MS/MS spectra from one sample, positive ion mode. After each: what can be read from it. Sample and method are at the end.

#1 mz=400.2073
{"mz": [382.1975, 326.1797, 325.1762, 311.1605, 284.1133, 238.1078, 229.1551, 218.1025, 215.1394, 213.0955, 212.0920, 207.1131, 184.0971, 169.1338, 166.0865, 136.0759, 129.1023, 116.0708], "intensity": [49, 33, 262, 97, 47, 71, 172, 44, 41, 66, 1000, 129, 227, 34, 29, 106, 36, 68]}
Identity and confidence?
Ion C18H30N3O7+, likely [M+H]+ of C18H29N3O7; structure open. Estimated probability 0.90. Eluted at 2.8 min.
Fragment ions: 382.1975: C18H28N3O6+ (H2O lost); 325.1762: C16H25N2O5+ (C2H5NO2 lost); 311.1605: C15H23N2O5+ (C3H7NO2 lost); 284.1133: C13H18NO6+ (C5H12N2O lost); 238.1078: C12H16NO4+ (C6H14N2O3 lost); 229.1551: C11H21N2O3+ (C7H9NO4 lost); 218.1025: C9H16NO5+ (C9H14N2O2 lost); 215.1394: C10H19N2O3+ (C8H11NO4 lost); 212.0920: C10H14NO4+ (C8H16N2O3 lost); 207.1131: C11H15N2O2+ (C7H15NO5 lost); 184.0971: C9H14NO3+; 136.0759: C8H10NO+; 116.0708: C5H10NO2+

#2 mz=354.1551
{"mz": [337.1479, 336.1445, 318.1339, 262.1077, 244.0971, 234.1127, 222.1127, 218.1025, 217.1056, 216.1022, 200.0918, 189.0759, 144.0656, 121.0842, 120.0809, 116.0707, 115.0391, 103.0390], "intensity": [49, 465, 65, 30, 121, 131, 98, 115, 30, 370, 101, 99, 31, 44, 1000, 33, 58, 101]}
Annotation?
Ion C17H24NO7+, likely [M+H]+ of C17H23NO7; structure open. Estimated probability 0.99. Eluted at 2.9 min.
Fragment ions: 336.1445: C17H22NO6+ (H2O lost); 318.1339: C17H20NO5+ (2 H2O lost); 244.0971: C14H14NO3+ (C3H10O4 lost); 234.1127: C13H16NO3+ (C4H8O4 lost); 222.1127: C12H16NO3+ (C5H8O4 lost); 218.1025: C9H16NO5+ (C8H8O2 lost); 216.1022: C13H14NO2+ (C4H10O5 lost); 200.0918: C9H14NO4+ (C8H10O3 lost); 189.0759: C8H13O5+ (C9H11NO2 lost); 115.0391: C5H7O3+; 103.0390: C4H7O3+

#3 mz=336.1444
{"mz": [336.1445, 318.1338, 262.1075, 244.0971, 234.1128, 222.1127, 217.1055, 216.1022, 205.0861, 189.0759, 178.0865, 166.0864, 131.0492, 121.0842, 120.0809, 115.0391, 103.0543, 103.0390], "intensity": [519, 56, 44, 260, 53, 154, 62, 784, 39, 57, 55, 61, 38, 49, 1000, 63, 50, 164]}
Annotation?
Ion formula C17H22NO6+; adduct and structure open. Estimated probability 0.97. Eluted at 3.1 min.
Fragment ions: 336.1445: C17H22NO6+ (precursor); 318.1338: C17H20NO5+ (H2O lost); 262.1075: C14H16NO4+ (C3H6O2 lost); 244.0971: C14H14NO3+ (C3H8O3 lost); 234.1128: C13H16NO3+ (C4H6O3 lost); 222.1127: C12H16NO3+ (C5H6O3 lost); 216.1022: C13H14NO2+ (C4H8O4 lost); 189.0759: C8H13O5+ (C9H9NO lost); 178.0865: C10H12NO2+ (C7H10O4 lost); 166.0864: C9H12NO2+ (C8H10O4 lost); 115.0391: C5H7O3+; 103.0543: C8H7+; 103.0390: C4H7O3+

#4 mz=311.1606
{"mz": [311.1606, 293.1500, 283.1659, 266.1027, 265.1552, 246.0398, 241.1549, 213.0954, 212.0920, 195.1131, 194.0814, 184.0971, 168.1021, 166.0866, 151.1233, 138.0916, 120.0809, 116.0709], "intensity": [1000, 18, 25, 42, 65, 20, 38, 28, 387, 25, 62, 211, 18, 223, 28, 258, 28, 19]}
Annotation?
Ion formula C15H23N2O5+; adduct and structure open. Estimated probability 0.99. Eluted at 2.6 min.
Fragment ions: 311.1606: C15H23N2O5+ (precursor); 293.1500: C15H21N2O4+ (H2O lost); 283.1659: C14H23N2O4+ (CO lost); 266.1027: C13H16NO5+ (C2H7N lost); 265.1552: C14H21N2O3+ (CH2O2 lost); 241.1549: C12H21N2O3+ (C3H2O2 lost); 212.0920: C10H14NO4+ (C5H9NO lost); 195.1131: C10H15N2O2+ (C5H8O3 lost); 194.0814: C10H12NO3+ (C5H11NO2 lost); 184.0971: C9H14NO3+ (C6H9NO2 lost); 168.1021: C9H14NO2+ (C6H9NO3 lost); 166.0866: C9H12NO2+ (C6H11NO3 lost); 151.1233: C9H15N2+ (C6H8O5 lost); 138.0916: C8H12NO+ (C7H11NO4 lost); 116.0709: C5H10NO2+ (C10H13NO3 lost)

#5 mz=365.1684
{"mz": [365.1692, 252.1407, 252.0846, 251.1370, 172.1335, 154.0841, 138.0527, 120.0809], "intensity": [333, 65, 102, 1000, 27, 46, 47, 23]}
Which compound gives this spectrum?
Ion C16H26N2NaO6+, likely [M+Na]+ of C16H26N2O6; structure open. Estimated probability 0.99. Eluted at 3.2 min.
Fragment ions: 365.1692: C16H26N2NaO6+ (precursor); 252.0846: C10H15NNaO5+ (C6H11NO lost); 251.1370: C11H20N2NaO3+ (C5H6O3 lost); 154.0841: C6H13NNaO2+; 138.0527: C5H9NNaO2+

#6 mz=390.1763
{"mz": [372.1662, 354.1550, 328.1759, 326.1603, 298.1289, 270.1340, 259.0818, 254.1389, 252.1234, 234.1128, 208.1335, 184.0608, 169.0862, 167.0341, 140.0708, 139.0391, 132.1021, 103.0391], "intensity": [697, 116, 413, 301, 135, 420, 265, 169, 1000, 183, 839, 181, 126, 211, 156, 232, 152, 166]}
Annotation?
Ion formula C17H28NO9+; adduct and structure open. Estimated probability 0.99. Eluted at 2.8 min.
Fragment ions: 372.1662: C17H26NO8+ (H2O lost); 354.1550: C17H24NO7+ (2 H2O lost); 328.1759: C16H26NO6+ (CH2O3 lost); 326.1603: C16H24NO6+ (CH2O2 + H2O lost); 298.1289: C14H20NO6+ (C3H8O3 lost); 270.1340: C13H20NO5+ (C4H8O4 lost); 259.0818: C11H15O7+ (C6H13NO2 lost); 254.1389: C13H20NO4+ (C4H8O5 lost); 252.1234: C13H18NO4+ (C4H10O5 lost); 208.1335: C12H18NO2+ (C5H10O7 lost); 184.0608: C8H10NO4+; 169.0862: C9H13O3+; 167.0341: C8H7O4+; 140.0708: C7H10NO2+; 139.0391: C7H7O3+; 132.1021: C6H14NO2+; 103.0391: C4H7O3+

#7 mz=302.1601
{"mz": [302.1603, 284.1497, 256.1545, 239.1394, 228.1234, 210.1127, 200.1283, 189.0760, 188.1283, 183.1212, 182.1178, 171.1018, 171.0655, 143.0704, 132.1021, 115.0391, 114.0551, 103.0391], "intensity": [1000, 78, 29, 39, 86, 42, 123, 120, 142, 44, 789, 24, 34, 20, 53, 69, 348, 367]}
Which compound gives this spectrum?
Ion formula C14H24NO6+; adduct and structure open. Estimated probability 0.99. Eluted at 2.9 min.
Fragment ions: 302.1603: C14H24NO6+ (precursor); 284.1497: C14H22NO5+ (H2O lost); 228.1234: C11H18NO4+ (C3H6O2 lost); 210.1127: C11H16NO3+ (C3H8O3 lost); 200.1283: C10H18NO3+ (C4H6O3 lost); 189.0760: C8H13O5+ (C6H11NO lost); 188.1283: C9H18NO3+ (C5H6O3 lost); 182.1178: C10H16NO2+ (C4H8O4 lost); 171.0655: C8H11O4+ (C6H13NO2 lost); 132.1021: C6H14NO2+ (C8H10O4 lost); 115.0391: C5H7O3+ (C9H17NO3 lost); 114.0551: C5H8NO2+ (C9H16O4 lost); 103.0391: C4H7O3+ (C10H17NO3 lost)

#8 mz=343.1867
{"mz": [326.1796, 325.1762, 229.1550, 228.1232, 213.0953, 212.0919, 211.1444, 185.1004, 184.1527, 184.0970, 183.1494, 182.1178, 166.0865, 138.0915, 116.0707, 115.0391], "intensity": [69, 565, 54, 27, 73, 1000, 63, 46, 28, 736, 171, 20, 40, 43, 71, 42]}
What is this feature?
Ion formula C16H27N2O6+; adduct and structure open. Estimated probability 1.00. Eluted at 3.0 min.
Fragment ions: 325.1762: C16H25N2O5+ (H2O lost); 229.1550: C11H21N2O3+ (C5H6O3 lost); 212.0919: C10H14NO4+ (C6H13NO2 lost); 211.1444: C11H19N2O2+ (C5H8O4 lost); 184.0970: C9H14NO3+ (C7H13NO3 lost); 183.1494: C10H19N2O+ (C6H8O5 lost); 166.0865: C9H12NO2+ (C7H15NO4 lost); 138.0915: C8H12NO+; 116.0707: C5H10NO2+; 115.0391: C5H7O3+

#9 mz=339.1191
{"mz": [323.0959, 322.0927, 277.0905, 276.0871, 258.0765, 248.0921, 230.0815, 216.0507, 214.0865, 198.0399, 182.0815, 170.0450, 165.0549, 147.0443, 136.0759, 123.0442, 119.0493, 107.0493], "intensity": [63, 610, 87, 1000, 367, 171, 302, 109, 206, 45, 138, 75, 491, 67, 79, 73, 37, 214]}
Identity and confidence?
Ion formula C15H19N2O7+; adduct and structure open. Estimated probability 1.00. Eluted at 3.0 min.
Fragment ions: 322.0927: C15H16NO7+ (NH3 lost); 276.0871: C14H14NO5+ (CH5NO2 lost); 258.0765: C14H12NO4+ (CH7NO3 lost); 248.0921: C13H14NO4+ (C2H5NO3 lost); 230.0815: C13H12NO3+ (C2H7NO4 lost); 216.0507: C8H10NO6+ (C7H9NO lost); 214.0865: C13H12NO2+ (C2H7NO5 lost); 198.0399: C8H8NO5+ (C7H11NO2 lost); 182.0815: C9H12NO3+ (C6H7NO4 lost); 170.0450: C7H8NO4+ (C8H11NO3 lost); 165.0549: C9H9O3+ (C6H10N2O4 lost); 147.0443: C9H7O2+ (C6H12N2O5 lost); 136.0759: C8H10NO+; 123.0442: C7H7O2+; 107.0493: C7H7O+

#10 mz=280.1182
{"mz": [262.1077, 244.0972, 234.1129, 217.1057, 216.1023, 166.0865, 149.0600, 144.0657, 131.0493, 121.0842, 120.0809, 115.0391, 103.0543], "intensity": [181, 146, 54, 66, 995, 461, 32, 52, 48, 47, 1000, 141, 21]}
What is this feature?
Ion C14H18NO5+, likely [M+H]+ of C14H17NO5; structure open. Estimated probability 1.00. Eluted at 3.0 min.
Fragment ions: 262.1077: C14H16NO4+ (H2O lost); 244.0972: C14H14NO3+ (2 H2O lost); 234.1129: C13H16NO3+ (CH2O2 lost); 216.1023: C13H14NO2+ (CH2O2 + H2O lost); 166.0865: C9H12NO2+ (C5H6O3 lost); 144.0657: C6H10NO3+ (C8H8O2 lost); 131.0493: C9H7O+ (C5H11NO4 lost); 115.0391: C5H7O3+ (C9H11NO2 lost)
Structure candidates for C14H17NO5 [M+H]+, most likely first: 14% 5-[[(1S)-1-carboxy-2-phenylethyl]amino]-5-oxopentanoic acid, O=C(O)CCCC(=O)NC(Cc1ccccc1)C(=O)O; 4% CC(CC(=O)NC(Cc1ccccc1)C(=O)O)C(=O)O (in silico); 4% CC(CC(=O)O)C(=O)NC(Cc1ccccc1)C(=O)O (in silico); 78% other

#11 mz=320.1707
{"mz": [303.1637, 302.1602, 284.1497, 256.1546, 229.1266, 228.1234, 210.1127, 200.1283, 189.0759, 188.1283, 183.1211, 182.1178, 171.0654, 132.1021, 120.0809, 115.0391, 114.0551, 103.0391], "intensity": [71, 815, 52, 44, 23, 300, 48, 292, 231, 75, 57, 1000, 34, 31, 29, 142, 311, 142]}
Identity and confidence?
Ion C14H26NO7+, likely [M+H]+ of C14H25NO7; structure open. Estimated probability 1.00. Eluted at 2.9 min.
Fragment ions: 302.1602: C14H24NO6+ (H2O lost); 284.1497: C14H22NO5+ (2 H2O lost); 256.1546: C13H22NO4+ (CH2O2 + H2O lost); 228.1234: C11H18NO4+ (C3H8O3 lost); 210.1127: C11H16NO3+ (C3H10O4 lost); 200.1283: C10H18NO3+ (C4H8O4 lost); 189.0759: C8H13O5+ (C6H13NO2 lost); 188.1283: C9H18NO3+ (C5H8O4 lost); 182.1178: C10H16NO2+ (C4H10O5 lost); 115.0391: C5H7O3+; 114.0551: C5H8NO2+; 103.0391: C4H7O3+

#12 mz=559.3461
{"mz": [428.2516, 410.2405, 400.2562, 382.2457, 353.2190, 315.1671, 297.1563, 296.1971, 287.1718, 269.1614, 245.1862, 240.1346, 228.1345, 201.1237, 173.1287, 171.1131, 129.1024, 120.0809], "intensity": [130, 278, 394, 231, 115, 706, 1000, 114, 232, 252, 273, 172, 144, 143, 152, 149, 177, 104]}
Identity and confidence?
Ion C25H47N6O8+, likely [M+H]+ of C25H46N6O8; structure open. Estimated probability 0.97. Eluted at 3.0 min.
Fragment ions: 428.2516: C19H34N5O6+ (C6H13NO2 lost); 410.2405: C19H32N5O5+ (C6H15NO3 lost); 400.2562: C18H34N5O5+ (C7H13NO3 lost); 382.2457: C18H32N5O4+ (C7H15NO4 lost); 353.2190: C17H29N4O4+; 315.1671: C13H23N4O5+; 297.1563: C13H21N4O4+; 296.1971: C15H26N3O3+; 287.1718: C12H23N4O4+; 269.1614: C12H21N4O3+; 245.1862: C12H25N2O3+; 240.1346: C11H18N3O3+; 228.1345: C10H18N3O3+; 201.1237: C9H17N2O3+; 173.1287: C8H17N2O2+; 171.1131: C8H15N2O2+

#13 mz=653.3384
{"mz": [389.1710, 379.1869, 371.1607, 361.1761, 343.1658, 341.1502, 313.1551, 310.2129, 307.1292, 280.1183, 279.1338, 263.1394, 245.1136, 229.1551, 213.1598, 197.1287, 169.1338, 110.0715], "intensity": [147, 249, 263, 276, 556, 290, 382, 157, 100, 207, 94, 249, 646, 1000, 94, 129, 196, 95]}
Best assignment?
Ion C31H49N4O11+, likely [M+H]+ of C31H48N4O11; structure open. Estimated probability 0.90. Eluted at 2.7 min.
Fragment ions: 389.1710: C20H25N2O6+; 379.1869: C19H27N2O6+; 371.1607: C20H23N2O5+; 361.1761: C19H25N2O5+; 343.1658: C19H23N2O4+; 341.1502: C19H21N2O4+; 313.1551: C18H21N2O3+; 310.2129: C16H28N3O3+; 307.1292: C15H19N2O5+; 280.1183: C14H18NO5+; 279.1338: C14H19N2O4+; 263.1394: C14H19N2O3+; 245.1136: C10H17N2O5+; 229.1551: C11H21N2O3+; 213.1598: C11H21N2O2+; 197.1287: C10H17N2O2+; 169.1338: C9H17N2O+; 110.0715: C5H8N3+

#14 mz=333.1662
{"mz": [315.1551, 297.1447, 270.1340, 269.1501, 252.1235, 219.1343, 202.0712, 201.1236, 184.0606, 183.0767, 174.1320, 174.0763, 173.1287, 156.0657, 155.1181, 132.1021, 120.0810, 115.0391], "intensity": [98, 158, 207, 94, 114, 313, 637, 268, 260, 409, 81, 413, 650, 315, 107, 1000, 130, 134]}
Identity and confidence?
Ion C14H25N2O7+, likely [M+H]+ of C14H24N2O7; structure open. Estimated probability 0.99. Eluted at 2.7 min.
Fragment ions: 315.1551: C14H23N2O6+ (H2O lost); 297.1447: C14H21N2O5+ (2 H2O lost); 270.1340: C13H20NO5+ (CH5NO2 lost); 269.1501: C13H21N2O4+ (CH2O2 + H2O lost); 252.1235: C13H18NO4+ (CH7NO3 lost); 219.1343: C9H19N2O4+ (C5H6O3 lost); 202.0712: C8H12NO5+ (C6H13NO2 lost); 201.1236: C9H17N2O3+ (C5H8O4 lost); 184.0606: C8H10NO4+ (C6H15NO3 lost); 183.0767: C8H11N2O3+ (C6H14O4 lost); 174.0763: C7H12NO4+ (C7H13NO3 lost); 173.1287: C8H17N2O2+ (C6H8O5 lost); 156.0657: C7H10NO3+ (C7H15NO4 lost); 155.1181: C8H15N2O+ (C6H10O6 lost); 132.1021: C6H14NO2+; 115.0391: C5H7O3+

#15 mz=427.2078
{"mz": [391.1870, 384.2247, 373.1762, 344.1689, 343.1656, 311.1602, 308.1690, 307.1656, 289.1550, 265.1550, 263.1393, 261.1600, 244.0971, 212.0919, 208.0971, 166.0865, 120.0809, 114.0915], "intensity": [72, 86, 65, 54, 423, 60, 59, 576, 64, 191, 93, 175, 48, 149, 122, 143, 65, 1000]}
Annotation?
Ion C20H31N2O8+, likely [M+H]+ of C20H30N2O8; structure open. Estimated probability 0.93. Eluted at 2.8 min.
Fragment ions: 391.1870: C20H27N2O6+ (2 H2O lost); 373.1762: C20H25N2O5+ (3 H2O lost); 343.1656: C19H23N2O4+ (CH8O4 lost); 311.1602: C15H23N2O5+ (C5H8O3 lost); 307.1656: C16H23N2O4+ (C4H8O4 lost); 289.1550: C16H21N2O3+ (C4H10O5 lost); 265.1550: C14H21N2O3+ (C6H10O5 lost); 263.1393: C14H19N2O3+ (C6H12O5 lost); 261.1600: C15H21N2O2+ (C5H10O6 lost); 212.0919: C10H14NO4+; 208.0971: C11H14NO3+; 166.0865: C9H12NO2+; 114.0915: C6H12NO+

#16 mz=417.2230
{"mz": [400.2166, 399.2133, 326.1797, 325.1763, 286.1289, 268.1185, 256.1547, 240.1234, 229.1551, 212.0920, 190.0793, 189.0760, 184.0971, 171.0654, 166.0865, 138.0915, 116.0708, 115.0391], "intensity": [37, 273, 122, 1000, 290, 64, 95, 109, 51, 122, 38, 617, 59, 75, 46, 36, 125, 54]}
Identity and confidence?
Ion C19H33N2O8+, likely [M+H]+ of C19H32N2O8; structure open. Class: Carboxylic acids and derivatives. Estimated probability 1.00. Eluted at 3.1 min.
Fragment ions: 399.2133: C19H31N2O7+ (H2O lost); 325.1763: C16H25N2O5+ (C3H8O3 lost); 286.1289: C13H20NO6+ (C6H13NO2 lost); 268.1185: C13H18NO5+ (C6H15NO3 lost); 256.1547: C13H22NO4+ (C6H11NO4 lost); 240.1234: C12H18NO4+ (C7H15NO4 lost); 229.1551: C11H21N2O3+ (C8H12O5 lost); 212.0920: C10H14NO4+; 189.0760: C8H13O5+; 184.0971: C9H14NO3+; 171.0654: C8H11O4+; 166.0865: C9H12NO2+; 116.0708: C5H10NO2+; 115.0391: C5H7O3+

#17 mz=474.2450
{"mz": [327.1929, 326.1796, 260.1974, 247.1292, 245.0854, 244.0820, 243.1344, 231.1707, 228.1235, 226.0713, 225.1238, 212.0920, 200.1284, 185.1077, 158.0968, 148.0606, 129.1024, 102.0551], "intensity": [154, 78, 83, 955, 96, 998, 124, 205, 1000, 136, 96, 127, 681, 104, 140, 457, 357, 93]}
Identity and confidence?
Ion C21H36N3O9+, likely [M+H]+ of C21H35N3O9; structure open. Estimated probability 0.97. Eluted at 3.1 min.
Fragment ions: 327.1929: C16H27N2O5+ (C5H9NO4 lost); 260.1974: C12H26N3O3+; 247.1292: C10H19N2O5+; 244.0820: C10H14NO6+; 243.1344: C11H19N2O4+; 231.1707: C11H23N2O3+; 228.1235: C11H18NO4+; 226.0713: C10H12NO5+; 225.1238: C11H17N2O3+; 212.0920: C10H14NO4+; 200.1284: C10H18NO3+; 185.1077: C12H13N2+; 158.0968: C11H12N+; 148.0606: C5H10NO4+; 102.0551: C4H8NO2+

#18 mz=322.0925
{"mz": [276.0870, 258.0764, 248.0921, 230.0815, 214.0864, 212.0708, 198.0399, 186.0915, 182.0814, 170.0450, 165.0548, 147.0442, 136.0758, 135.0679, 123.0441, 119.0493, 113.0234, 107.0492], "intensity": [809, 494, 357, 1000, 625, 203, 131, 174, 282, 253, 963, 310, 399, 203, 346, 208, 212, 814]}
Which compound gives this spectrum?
Ion formula C15H16NO7+; adduct and structure open. Class: Carboxylic acids and derivatives. Estimated probability 1.00. Eluted at 3.0 min.
Fragment ions: 276.0870: C14H14NO5+ (CH2O2 lost); 258.0764: C14H12NO4+ (CH2O2 + H2O lost); 248.0921: C13H14NO4+ (C2H2O3 lost); 230.0815: C13H12NO3+ (C2H4O4 lost); 214.0864: C13H12NO2+ (C2H4O5 lost); 212.0708: C13H10NO2+ (C2H6O5 lost); 198.0399: C8H8NO5+ (C7H8O2 lost); 186.0915: C12H12NO+ (C3H4O6 lost); 182.0814: C9H12NO3+ (C6H4O4 lost); 170.0450: C7H8NO4+ (C8H8O3 lost); 165.0548: C9H9O3+ (C6H7NO4 lost); 147.0442: C9H7O2+ (C6H9NO5 lost); 136.0758: C8H10NO+ (C7H6O6 lost); 135.0679: C8H9NO+•; 123.0441: C7H7O2+ (C8H9NO5 lost); 119.0493: C8H7O+; 113.0234: C5H5O3+; 107.0492: C7H7O+

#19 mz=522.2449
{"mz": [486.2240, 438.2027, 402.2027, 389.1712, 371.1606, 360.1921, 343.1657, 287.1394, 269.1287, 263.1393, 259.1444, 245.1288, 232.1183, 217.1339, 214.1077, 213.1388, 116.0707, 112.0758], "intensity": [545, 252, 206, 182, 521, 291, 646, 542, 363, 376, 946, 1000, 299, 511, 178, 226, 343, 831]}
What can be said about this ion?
Ion C25H36N3O9+, likely [M+H]+ of C25H35N3O9; structure open. Estimated probability 0.90. Eluted at 3.1 min.
Fragment ions: 486.2240: C25H32N3O7+ (2 H2O lost); 438.2027: C24H28N3O5+ (CH8O4 lost); 402.2027: C21H28N3O5+ (C4H8O4 lost); 389.1712: C20H25N2O6+ (C5H11NO3 lost); 371.1606: C20H23N2O5+ (C5H13NO4 lost); 360.1921: C19H26N3O4+ (C6H10O5 lost); 343.1657: C19H23N2O4+ (C6H13NO5 lost); 287.1394: C16H19N2O3+; 269.1287: C16H17N2O2+; 263.1393: C14H19N2O3+; 259.1444: C15H19N2O2+; 245.1288: C14H17N2O2+; 232.1183: C10H18NO5+; 217.1339: C13H17N2O+; 214.1077: C10H16NO4+; 213.1388: C14H17N2+; 116.0707: C5H10NO2+; 112.0758: C6H10NO+
Structure candidates for C25H35N3O9 [M+H]+, most likely first: 16% O=C(CN1CCCC1C(=O)NC(Cc1ccccc1)C(=O)N1CCCC1C(=O)O)C(O)C(O)C(O)CO (in silico); 84% other

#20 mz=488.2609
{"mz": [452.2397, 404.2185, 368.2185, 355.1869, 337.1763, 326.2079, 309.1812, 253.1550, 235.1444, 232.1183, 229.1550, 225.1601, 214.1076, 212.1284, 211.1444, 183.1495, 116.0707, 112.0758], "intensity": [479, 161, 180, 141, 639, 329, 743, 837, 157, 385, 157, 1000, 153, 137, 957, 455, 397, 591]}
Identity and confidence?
Ion C22H38N3O9+, likely [M+H]+ of C22H37N3O9; structure open. Estimated probability 0.95. Eluted at 2.8 min.
Fragment ions: 452.2397: C22H34N3O7+ (2 H2O lost); 404.2185: C21H30N3O5+ (CH8O4 lost); 368.2185: C18H30N3O5+ (C4H8O4 lost); 355.1869: C17H27N2O6+ (C5H11NO3 lost); 337.1763: C17H25N2O5+ (C5H13NO4 lost); 326.2079: C16H28N3O4+ (C6H10O5 lost); 309.1812: C16H25N2O4+ (C6H13NO5 lost); 253.1550: C13H21N2O3+; 235.1444: C13H19N2O2+; 232.1183: C10H18NO5+; 229.1550: C11H21N2O3+; 225.1601: C12H21N2O2+; 214.1076: C10H16NO4+; 212.1284: C11H18NO3+; 211.1444: C11H19N2O2+; 183.1495: C10H19N2O+; 116.0707: C5H10NO2+; 112.0758: C6H10NO+

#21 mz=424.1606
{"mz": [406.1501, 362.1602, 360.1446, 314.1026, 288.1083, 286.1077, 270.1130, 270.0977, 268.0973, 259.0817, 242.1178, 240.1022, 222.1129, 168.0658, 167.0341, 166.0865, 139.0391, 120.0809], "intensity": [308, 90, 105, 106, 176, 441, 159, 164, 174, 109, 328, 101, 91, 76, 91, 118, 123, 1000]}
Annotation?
Ion formula C20H26NO9+; adduct and structure open. Class: Carboxylic acids and derivatives. Estimated probability 1.00. Eluted at 3.1 min.
Fragment ions: 406.1501: C20H24NO8+ (H2O lost); 362.1602: C19H24NO6+ (CH2O3 lost); 360.1446: C19H22NO6+ (CH2O2 + H2O lost); 314.1026: C17H16NO5+ (C3H10O4 lost); 288.1083: C12H18NO7+ (C8H8O2 lost); 286.1077: C16H16NO4+ (C4H10O5 lost); 270.1130: C16H16NO3+ (C4H10O6 lost); 270.0977: C12H16NO6+ (C8H10O3 lost); 259.0817: C11H15O7+ (C9H11NO2 lost); 242.1178: C15H16NO2+ (C5H10O7 lost); 240.1022: C15H14NO2+ (C5H12O7 lost); 222.1129: C12H16NO3+; 168.0658: C8H10NO3+; 167.0341: C8H7O4+; 166.0865: C9H12NO2+; 139.0391: C7H7O3+

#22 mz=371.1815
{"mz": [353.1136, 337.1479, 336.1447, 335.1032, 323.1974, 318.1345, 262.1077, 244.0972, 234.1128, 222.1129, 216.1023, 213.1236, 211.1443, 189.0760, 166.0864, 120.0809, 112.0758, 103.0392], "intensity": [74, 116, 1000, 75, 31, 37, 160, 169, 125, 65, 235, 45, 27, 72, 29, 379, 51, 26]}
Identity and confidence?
Ion C17H27N2O7+, likely [M+NH4]+ of C17H23NO7; structure open. Estimated probability 0.98. Eluted at 3.1 min.
Fragment ions: 336.1447: C17H22NO6+ (H2O + NH3 lost); 262.1077: C14H16NO4+ (C3H11NO3 lost); 244.0972: C14H14NO3+ (C3H13NO4 lost); 234.1128: C13H16NO3+ (C4H11NO4 lost); 222.1129: C12H16NO3+ (C5H11NO4 lost); 213.1236: C10H17N2O3+ (C7H10O4 lost); 189.0760: C8H13O5+ (C9H14N2O2 lost); 112.0758: C6H10NO+

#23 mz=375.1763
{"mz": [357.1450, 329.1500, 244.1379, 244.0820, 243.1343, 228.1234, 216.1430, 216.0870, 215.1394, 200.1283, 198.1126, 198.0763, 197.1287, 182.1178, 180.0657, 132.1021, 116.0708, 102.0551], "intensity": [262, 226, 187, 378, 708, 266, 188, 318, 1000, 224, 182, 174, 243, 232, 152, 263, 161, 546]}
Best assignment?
Ion C16H27N2O8+, likely [M+H]+ of C16H26N2O8; structure open. Estimated probability 0.98. Eluted at 2.7 min.
Fragment ions: 244.0820: C10H14NO6+ (C6H13NO2 lost); 243.1343: C11H19N2O4+ (C5H8O4 lost); 228.1234: C11H18NO4+ (C5H9NO4 lost); 216.0870: C9H14NO5+ (C7H13NO3 lost); 215.1394: C10H19N2O3+ (C6H8O5 lost); 200.1283: C10H18NO3+ (C6H9NO5 lost); 198.1126: C10H16NO3+ (C6H11NO5 lost); 198.0763: C9H12NO4+ (C7H15NO4 lost); 197.1287: C10H17N2O2+ (C6H10O6 lost); 182.1178: C10H16NO2+ (C6H11NO6 lost); 180.0657: C9H10NO3+ (C7H17NO5 lost); 132.1021: C6H14NO2+; 116.0708: C5H10NO2+; 102.0551: C4H8NO2+

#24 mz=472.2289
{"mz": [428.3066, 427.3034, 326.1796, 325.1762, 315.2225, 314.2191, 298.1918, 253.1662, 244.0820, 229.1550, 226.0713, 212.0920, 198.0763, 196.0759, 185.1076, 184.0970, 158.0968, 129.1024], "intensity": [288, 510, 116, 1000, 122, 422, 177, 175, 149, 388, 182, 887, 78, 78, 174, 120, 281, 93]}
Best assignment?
Ion C21H34N3O9+, likely [M+H]+ of C21H33N3O9; structure open. Estimated probability 0.96. Eluted at 2.9 min.
Fragment ions: 325.1762: C16H25N2O5+ (C5H9NO4 lost); 298.1918: C18H24N3O+ (C3H10O8 lost); 244.0820: C10H14NO6+; 229.1550: C11H21N2O3+; 226.0713: C10H12NO5+; 212.0920: C10H14NO4+; 198.0763: C9H12NO4+; 196.0759: C13H10NO+; 185.1076: C12H13N2+; 184.0970: C9H14NO3+; 158.0968: C11H12N+

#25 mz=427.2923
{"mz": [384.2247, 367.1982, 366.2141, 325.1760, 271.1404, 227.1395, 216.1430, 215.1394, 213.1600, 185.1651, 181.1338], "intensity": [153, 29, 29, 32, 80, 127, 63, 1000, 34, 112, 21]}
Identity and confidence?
Ion C21H39N4O5+, likely [M+H]+ of C21H38N4O5; structure open. Estimated probability 0.99. Eluted at 2.6 min.
Fragment ions: 271.1404: C11H19N4O4+ (C10H20O lost); 227.1395: C11H19N2O3+; 215.1394: C10H19N2O3+; 185.1651: C10H21N2O+

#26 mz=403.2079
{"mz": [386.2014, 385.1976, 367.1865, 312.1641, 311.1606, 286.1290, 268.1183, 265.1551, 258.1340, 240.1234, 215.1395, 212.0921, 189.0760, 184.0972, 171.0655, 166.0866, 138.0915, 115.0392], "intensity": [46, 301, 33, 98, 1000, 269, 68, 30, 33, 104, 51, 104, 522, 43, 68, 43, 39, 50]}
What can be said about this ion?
Ion C18H31N2O8+, likely [M+H]+ of C18H30N2O8; structure open. Class: Carboxylic acids and derivatives. Estimated probability 0.98. Eluted at 2.6 min.
Fragment ions: 385.1976: C18H29N2O7+ (H2O lost); 311.1606: C15H23N2O5+ (C3H8O3 lost); 286.1290: C13H20NO6+ (C5H11NO2 lost); 268.1183: C13H18NO5+ (C5H13NO3 lost); 240.1234: C12H18NO4+ (C6H13NO4 lost); 215.1395: C10H19N2O3+ (C8H12O5 lost); 212.0921: C10H14NO4+ (C8H17NO4 lost); 189.0760: C8H13O5+; 184.0972: C9H14NO3+; 171.0655: C8H11O4+; 166.0866: C9H12NO2+; 115.0392: C5H7O3+

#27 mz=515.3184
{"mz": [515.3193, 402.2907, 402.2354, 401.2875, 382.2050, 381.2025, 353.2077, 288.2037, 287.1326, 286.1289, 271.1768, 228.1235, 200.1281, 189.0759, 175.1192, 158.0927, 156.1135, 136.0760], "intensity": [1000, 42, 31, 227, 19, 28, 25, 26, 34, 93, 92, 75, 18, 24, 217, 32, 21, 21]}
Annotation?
Ion C23H43N6O7+, likely [M+H]+ of C23H42N6O7; structure open. Estimated probability 0.90. Eluted at 3.2 min.
Fragment ions: 515.3193: C23H43N6O7+ (precursor); 402.2354: C17H32N5O6+ (C6H11NO lost); 401.2875: C18H37N6O4+ (C5H6O3 lost); 381.2025: C19H29N2O6+ (C4H14N4O lost); 353.2077: C18H29N2O5+ (C5H14N4O2 lost); 288.2037: C12H26N5O3+; 286.1289: C13H20NO6+; 271.1768: C12H23N4O3+; 228.1235: C11H18NO4+; 200.1281: C10H18NO3+; 189.0759: C8H13O5+; 175.1192: C6H15N4O2+; 158.0927: C6H12N3O2+; 156.1135: C7H14N3O+; 136.0760: C8H10NO+

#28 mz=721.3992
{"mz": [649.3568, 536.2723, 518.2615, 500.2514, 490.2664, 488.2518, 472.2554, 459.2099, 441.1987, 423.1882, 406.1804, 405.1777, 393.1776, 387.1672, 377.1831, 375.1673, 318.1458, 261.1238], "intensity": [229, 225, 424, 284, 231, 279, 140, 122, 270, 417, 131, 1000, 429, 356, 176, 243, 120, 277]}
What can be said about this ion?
Formula C41H49FN8O3 ([M+H]+), rings plus double bonds: 21. No structure assigned. Eluted at 3.0 min.
Fragment ions: 536.2723: C34H35FN3O2+ (C7H15N5O lost); 518.2615: C34H33FN3O+; 490.2664: C33H33FN3+; 472.2554: C35H33F+•; 459.2099: C28H28FN2O3+; 441.1987: C28H26FN2O2+; 387.1672: C20H19N8O+; 377.1831: C19H21N8O+; 375.1673: C19H19N8O+; 318.1458: C17H16N7+; 261.1238: C14H17N2O3+

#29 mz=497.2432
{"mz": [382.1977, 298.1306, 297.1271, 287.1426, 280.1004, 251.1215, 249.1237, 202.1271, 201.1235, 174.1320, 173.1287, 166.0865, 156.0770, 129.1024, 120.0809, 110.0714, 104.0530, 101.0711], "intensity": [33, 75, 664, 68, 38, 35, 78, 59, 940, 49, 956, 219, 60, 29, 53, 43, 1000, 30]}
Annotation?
Ion C23H37N4O6S+, likely [M+H]+ of C23H36N4O6S; structure open. Estimated probability 1.00. Eluted at 3.0 min.
Fragment ions: 297.1271: C14H21N2O3S+; 249.1237: C13H17N2O3+; 201.1235: C9H17N2O3+; 173.1287: C8H17N2O2+; 166.0865: C9H12NO2+; 156.0770: C6H10N3O2+; 110.0714: C5H8N3+; 104.0530: C4H10NS+

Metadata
MS platform: Q Exactive
Sample metadata: extract: methanol-water (1:1); method: C18 reverse phase, positive mode, Q Exactive; run type: medium control
Project: Populus trees 153 microbial isolates
